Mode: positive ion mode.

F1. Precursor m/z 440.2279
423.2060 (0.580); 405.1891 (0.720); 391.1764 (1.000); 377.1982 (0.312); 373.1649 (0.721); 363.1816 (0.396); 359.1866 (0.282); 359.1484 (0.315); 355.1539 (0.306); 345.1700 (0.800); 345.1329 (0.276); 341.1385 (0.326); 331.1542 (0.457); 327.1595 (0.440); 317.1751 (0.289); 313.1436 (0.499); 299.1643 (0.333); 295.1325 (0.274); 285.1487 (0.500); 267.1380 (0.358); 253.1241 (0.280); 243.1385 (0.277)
Likely formula C22H30O8 ([M+NH4]+, ion C22H34NO8+). Confidence 0.97. Eluted at 503 s.
Peak formulas, by exact mass: 243.1385 C16H19O2+ | 295.1325 C19H19O3+ | 299.1643 C19H23O3+ | 313.1436 C19H21O4+ | 317.1751 C19H25O4+ | 327.1595 C20H23O4+ | 331.1542 C19H23O5+ | 341.1385 C20H21O5+ loss of C2H13NO3 | 345.1329 C19H21O6+ loss of C3H13NO2 | 345.1700 C20H25O5+ loss of C2H9NO3 | 355.1539 C21H23O5+ loss of CH11NO3 | 359.1484 C20H23O6+ loss of C2H11NO2 | 359.1866 C21H27O5+ loss of CH7NO3 | 363.1816 C20H27O6+ loss of C2H7NO2 | 373.1649 C21H25O6+ loss of CH9NO2 | 391.1764 C21H27O7+ loss of CH7NO

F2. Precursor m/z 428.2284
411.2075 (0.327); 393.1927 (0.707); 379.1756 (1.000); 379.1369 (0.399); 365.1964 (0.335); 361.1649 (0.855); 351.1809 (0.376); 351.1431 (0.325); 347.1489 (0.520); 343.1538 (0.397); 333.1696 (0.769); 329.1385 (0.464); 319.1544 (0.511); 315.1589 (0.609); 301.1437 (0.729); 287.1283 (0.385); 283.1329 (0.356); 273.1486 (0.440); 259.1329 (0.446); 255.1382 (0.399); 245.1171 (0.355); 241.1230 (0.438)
Likely formula C21H30O8 ([M+NH4]+, ion C21H34NO8+). Confidence 0.98. Eluted at 504 s.
Peak formulas, by exact mass: 283.1329 C18H19O3+ | 301.1437 C18H21O4+ | 315.1589 C19H23O4+ | 319.1544 C18H23O5+ | 329.1385 C19H21O5+ loss of C2H13NO3 | 333.1696 C19H25O5+ loss of C2H9NO3 | 343.1538 C20H23O5+ loss of CH11NO3 | 347.1489 C19H23O6+ loss of C2H11NO2 | 351.1809 C19H27O6+ loss of C2H7NO2 | 361.1649 C20H25O6+ loss of CH9NO2 | 365.1964 C20H29O6+ loss of CH5NO2 | 379.1756 C20H27O7+ loss of CH7NO

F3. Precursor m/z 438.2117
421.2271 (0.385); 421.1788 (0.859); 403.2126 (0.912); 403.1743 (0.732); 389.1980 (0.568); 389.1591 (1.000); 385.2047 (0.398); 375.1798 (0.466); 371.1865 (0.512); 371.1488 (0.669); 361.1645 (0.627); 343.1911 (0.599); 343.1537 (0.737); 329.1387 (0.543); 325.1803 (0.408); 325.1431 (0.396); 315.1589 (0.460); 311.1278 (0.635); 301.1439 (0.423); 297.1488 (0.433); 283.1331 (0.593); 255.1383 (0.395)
Likely formula C22H28O8 ([M+NH4]+, ion C22H32NO8+). Confidence 0.97. Eluted at 504 s.
Peak formulas, by exact mass: 255.1383 C17H19O2+ | 297.1488 C19H21O3+ | 301.1439 C18H21O4+ | 311.1278 C19H19O4+ | 315.1589 C19H23O4+ | 325.1431 C20H21O4+ | 325.1803 C21H25O3+ | 329.1387 C19H21O5+ | 343.1537 C20H23O5+ loss of C2H9NO3 | 343.1911 C21H27O4+ loss of CH5NO4 | 361.1645 C20H25O6+ loss of C2H7NO2 | 371.1488 C21H23O6+ loss of CH9NO2 | 375.1798 C21H27O6+ loss of CH5NO2 | 389.1591 C21H25O7+ loss of CH7NO

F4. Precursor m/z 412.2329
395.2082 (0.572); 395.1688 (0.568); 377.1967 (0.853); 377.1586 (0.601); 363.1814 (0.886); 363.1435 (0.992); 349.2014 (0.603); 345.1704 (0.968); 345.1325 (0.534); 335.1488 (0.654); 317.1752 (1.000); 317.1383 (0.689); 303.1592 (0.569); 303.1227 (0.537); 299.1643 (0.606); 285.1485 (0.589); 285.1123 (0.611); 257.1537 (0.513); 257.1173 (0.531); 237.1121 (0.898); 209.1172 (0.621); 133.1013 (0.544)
Likely formula C21H30O7 ([M+NH4]+, ion C21H34NO7+). Confidence 0.95. Eluted at 505 s.
Peak formulas, by exact mass: 133.1013 C10H13+ | 209.1172 C12H17O3+ | 237.1121 C13H17O4+ | 285.1485 C18H21O3+ | 299.1643 C19H23O3+ | 303.1592 C18H23O4+ | 317.1383 C18H21O5+ loss of C3H13NO2 | 317.1752 C19H25O4+ loss of C2H9NO3 | 335.1488 C18H23O6+ loss of C3H11NO | 345.1704 C20H25O5+ loss of CH9NO2 | 349.2014 C20H29O5+ loss of CH5NO2 | 363.1814 C20H27O6+ loss of CH7NO | 377.1967 C21H29O6+ loss of H2O + NH3

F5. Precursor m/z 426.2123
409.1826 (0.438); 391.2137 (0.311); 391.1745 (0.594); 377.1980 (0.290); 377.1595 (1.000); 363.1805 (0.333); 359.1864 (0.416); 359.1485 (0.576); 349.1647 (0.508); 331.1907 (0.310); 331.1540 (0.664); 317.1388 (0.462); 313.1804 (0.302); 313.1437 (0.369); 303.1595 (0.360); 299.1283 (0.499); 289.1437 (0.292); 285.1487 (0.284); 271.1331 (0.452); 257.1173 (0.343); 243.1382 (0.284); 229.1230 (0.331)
Likely formula C21H28O8 ([M+NH4]+, ion C21H32NO8+). Confidence 0.98. Eluted at 508 s.
Peak formulas, by exact mass: 229.1230 C15H17O2+ | 243.1382 C16H19O2+ | 285.1487 C18H21O3+ | 289.1437 C17H21O4+ | 299.1283 C18H19O4+ | 303.1595 C18H23O4+ | 313.1437 C19H21O4+ | 313.1804 C20H25O3+ | 317.1388 C18H21O5+ | 331.1540 C19H23O5+ loss of C2H9NO3 | 331.1907 C20H27O4+ loss of CH5NO4 | 349.1647 C19H25O6+ loss of C2H7NO2 | 359.1485 C20H23O6+ loss of CH9NO2 | 363.1805 C20H27O6+ loss of CH5NO2 | 377.1595 C20H25O7+ loss of CH7NO | 391.1745 C21H27O7+ loss of H2O + NH3

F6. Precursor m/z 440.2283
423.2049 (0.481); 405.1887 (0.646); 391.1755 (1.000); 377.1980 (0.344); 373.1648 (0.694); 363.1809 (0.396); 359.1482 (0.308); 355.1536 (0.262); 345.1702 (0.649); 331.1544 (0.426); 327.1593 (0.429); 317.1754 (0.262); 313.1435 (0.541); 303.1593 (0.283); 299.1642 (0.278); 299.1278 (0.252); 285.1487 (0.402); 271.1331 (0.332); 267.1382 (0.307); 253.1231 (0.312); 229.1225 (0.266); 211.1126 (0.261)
Likely formula C22H30O8 ([M+NH4]+, ion C22H34NO8+). Confidence 0.96. Eluted at 510 s.
Peak formulas, by exact mass: 211.1126 C15H15O+ | 229.1225 C15H17O2+ | 299.1642 C19H23O3+ | 303.1593 C18H23O4+ | 313.1435 C19H21O4+ | 317.1754 C19H25O4+ | 327.1593 C20H23O4+ | 331.1544 C19H23O5+ | 345.1702 C20H25O5+ loss of C2H9NO3 | 355.1536 C21H23O5+ loss of CH11NO3 | 363.1809 C20H27O6+ loss of C2H7NO2 | 373.1648 C21H25O6+ loss of CH9NO2 | 391.1755 C21H27O7+ loss of CH7NO

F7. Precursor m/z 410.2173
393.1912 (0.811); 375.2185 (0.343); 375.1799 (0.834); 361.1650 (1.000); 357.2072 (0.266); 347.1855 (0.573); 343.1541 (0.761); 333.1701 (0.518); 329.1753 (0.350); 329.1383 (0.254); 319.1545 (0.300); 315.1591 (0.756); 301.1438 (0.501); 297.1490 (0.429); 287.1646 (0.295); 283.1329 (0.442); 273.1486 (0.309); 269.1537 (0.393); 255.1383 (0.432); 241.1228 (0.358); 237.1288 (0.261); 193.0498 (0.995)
Likely formula C21H28O7 ([M+NH4]+, ion C21H32NO7+). Confidence 0.97. Eluted at 510 s.
Peak formulas, by exact mass: 193.0498 C10H9O4+ | 269.1537 C18H21O2+ | 273.1486 C17H21O3+ | 283.1329 C18H19O3+ | 287.1646 C18H23O3+ | 297.1490 C19H21O3+ | 301.1438 C18H21O4+ | 315.1591 C19H23O4+ loss of C2H9NO3 | 319.1545 C18H23O5+ loss of C3H9NO2 | 329.1383 C19H21O5+ loss of C2H11NO2 | 329.1753 C20H25O4+ loss of CH7NO3 | 333.1701 C19H25O5+ loss of C2H7NO2 | 343.1541 C20H23O5+ loss of CH9NO2 | 347.1855 C20H27O5+ loss of CH5NO2 | 361.1650 C20H25O6+ loss of CH7NO | 375.1799 C21H27O6+ loss of H2O + NH3 | 393.1912 C21H29O7+ loss of NH3

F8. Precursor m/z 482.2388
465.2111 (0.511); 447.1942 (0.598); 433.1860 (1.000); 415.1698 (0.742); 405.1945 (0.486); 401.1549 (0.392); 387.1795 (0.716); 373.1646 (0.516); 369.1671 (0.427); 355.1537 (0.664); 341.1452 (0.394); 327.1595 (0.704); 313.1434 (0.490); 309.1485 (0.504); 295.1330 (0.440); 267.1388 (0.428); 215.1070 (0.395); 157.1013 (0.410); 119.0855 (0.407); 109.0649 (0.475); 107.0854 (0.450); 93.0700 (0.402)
Likely formula C24H32O9 ([M+NH4]+, ion C24H36NO9+). Confidence 0.96. Eluted at 510 s.
Peak formulas, by exact mass: 93.0700 C7H9+ | 107.0854 C8H11+ | 109.0649 C7H9O+ | 119.0855 C9H11+ | 157.1013 C12H13+ | 215.1070 C14H15O2+ | 355.1537 C21H23O5+ | 373.1646 C21H25O6+ | 433.1860 C23H29O8+ loss of CH7NO | 465.2111 C24H33O9+ loss of NH3

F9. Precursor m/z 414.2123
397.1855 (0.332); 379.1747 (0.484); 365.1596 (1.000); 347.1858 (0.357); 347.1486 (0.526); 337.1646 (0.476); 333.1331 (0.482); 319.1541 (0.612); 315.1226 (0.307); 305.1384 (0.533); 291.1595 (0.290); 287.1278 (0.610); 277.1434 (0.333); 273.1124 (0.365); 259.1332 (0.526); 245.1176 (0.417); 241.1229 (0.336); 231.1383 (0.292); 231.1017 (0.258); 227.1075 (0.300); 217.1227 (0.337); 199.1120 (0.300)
The ion is C20H32NO8+. Confidence 1.00. Eluted at 511 s.
Peak formulas, by exact mass: 199.1120 C14H15O+ | 217.1227 C14H17O2+ | 227.1075 C15H15O2+ | 231.1383 C15H19O2+ | 277.1434 C16H21O4+ | 287.1278 C17H19O4+ | 291.1595 C17H23O4+ | 305.1384 C17H21O5+ | 315.1226 C18H19O5+ loss of C2H13NO3 | 319.1541 C18H23O5+ loss of C2H9NO3 | 333.1331 C18H21O6+ loss of C2H11NO2 | 337.1646 C18H25O6+ loss of C2H7NO2 | 347.1486 C19H23O6+ loss of CH9NO2 | 365.1596 C19H25O7+ loss of CH7NO | 379.1747 C20H27O7+ loss of H2O + NH3 | 397.1855 C20H29O8+ loss of NH3

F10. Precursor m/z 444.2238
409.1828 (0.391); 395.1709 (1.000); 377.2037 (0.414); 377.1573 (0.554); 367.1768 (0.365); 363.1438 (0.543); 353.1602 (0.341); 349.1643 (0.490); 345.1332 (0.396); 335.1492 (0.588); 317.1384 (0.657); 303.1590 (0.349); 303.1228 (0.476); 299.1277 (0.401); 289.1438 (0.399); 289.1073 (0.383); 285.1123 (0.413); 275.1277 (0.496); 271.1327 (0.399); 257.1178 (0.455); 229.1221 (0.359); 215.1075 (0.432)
Likely formula C21H30O9 ([M+NH4]+, ion C21H34NO9+). Confidence 0.94. Eluted at 511 s.
Peak formulas, by exact mass: 215.1075 C14H15O2+ | 229.1221 C15H17O2+ | 299.1277 C18H19O4+ | 303.1590 C18H23O4+ | 317.1384 C18H21O5+ | 335.1492 C18H23O6+ | 345.1332 C19H21O6+ loss of C2H13NO3 | 349.1643 C19H25O6+ loss of C2H9NO3 | 353.1602 C18H25O7+ loss of C3H9NO2 | 363.1438 C19H23O7+ loss of C2H11NO2 | 395.1709 C20H27O8+ loss of CH7NO

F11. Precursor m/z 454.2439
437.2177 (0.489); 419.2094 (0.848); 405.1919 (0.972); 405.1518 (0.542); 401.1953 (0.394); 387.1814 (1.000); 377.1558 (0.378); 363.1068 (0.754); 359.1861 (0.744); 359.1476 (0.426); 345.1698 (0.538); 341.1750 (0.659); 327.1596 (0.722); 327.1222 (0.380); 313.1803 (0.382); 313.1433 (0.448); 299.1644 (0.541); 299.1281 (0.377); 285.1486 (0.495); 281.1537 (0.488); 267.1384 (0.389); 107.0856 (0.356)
Likely formula C23H32O8 ([M+NH4]+, ion C23H36NO8+). Confidence 0.95. Eluted at 512 s.
Peak formulas, by exact mass: 107.0856 C8H11+ | 313.1803 C20H25O3+ | 327.1596 C20H23O4+ | 341.1750 C21H25O4+ | 345.1698 C20H25O5+ | 359.1861 C21H27O5+ loss of C2H9NO3 | 387.1814 C22H27O6+ loss of CH9NO2 | 401.1953 C23H29O6+ loss of 2 H2O + NH3 | 405.1919 C22H29O7+ loss of CH7NO | 437.2177 C23H33O8+ loss of NH3

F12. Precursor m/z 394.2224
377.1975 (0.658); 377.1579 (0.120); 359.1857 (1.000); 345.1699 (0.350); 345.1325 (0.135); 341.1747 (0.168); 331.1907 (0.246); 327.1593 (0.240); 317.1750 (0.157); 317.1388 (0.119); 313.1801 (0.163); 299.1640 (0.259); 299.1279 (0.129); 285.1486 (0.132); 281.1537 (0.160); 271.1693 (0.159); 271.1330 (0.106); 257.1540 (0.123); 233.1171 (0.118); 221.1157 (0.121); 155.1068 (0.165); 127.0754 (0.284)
Likely formula C21H28O6 ([M+NH4]+, ion C21H32NO6+). Confidence 0.96. Eluted at 513 s.
Peak formulas, by exact mass: 127.0754 C7H11O2+ | 155.1068 C9H15O2+ | 233.1171 C14H17O3+ | 257.1540 C17H21O2+ | 271.1693 C18H23O2+ | 281.1537 C19H21O2+ | 285.1486 C18H21O3+ | 299.1279 C18H19O4+ loss of C3H13NO2 | 299.1640 C19H23O3+ loss of C2H9NO3 | 313.1801 C20H25O3+ loss of CH7NO3 | 317.1388 C18H21O5+ loss of C3H11NO | 317.1750 C19H25O4+ loss of C2H7NO2 | 327.1593 C20H23O4+ loss of CH9NO2 | 331.1907 C20H27O4+ loss of CH5NO2 | 341.1747 C21H25O4+ loss of 2 H2O + NH3 | 345.1699 C20H25O5+ loss of CH7NO | 359.1857 C21H27O5+ loss of H2O + NH3

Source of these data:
Source given for the study: Ocean Environmental Samples
MS platform: Q Exactive
This injection: method: Q Exactive LC-MS
Data set: 220420 PlumesBlooms EnvMetabOrbi
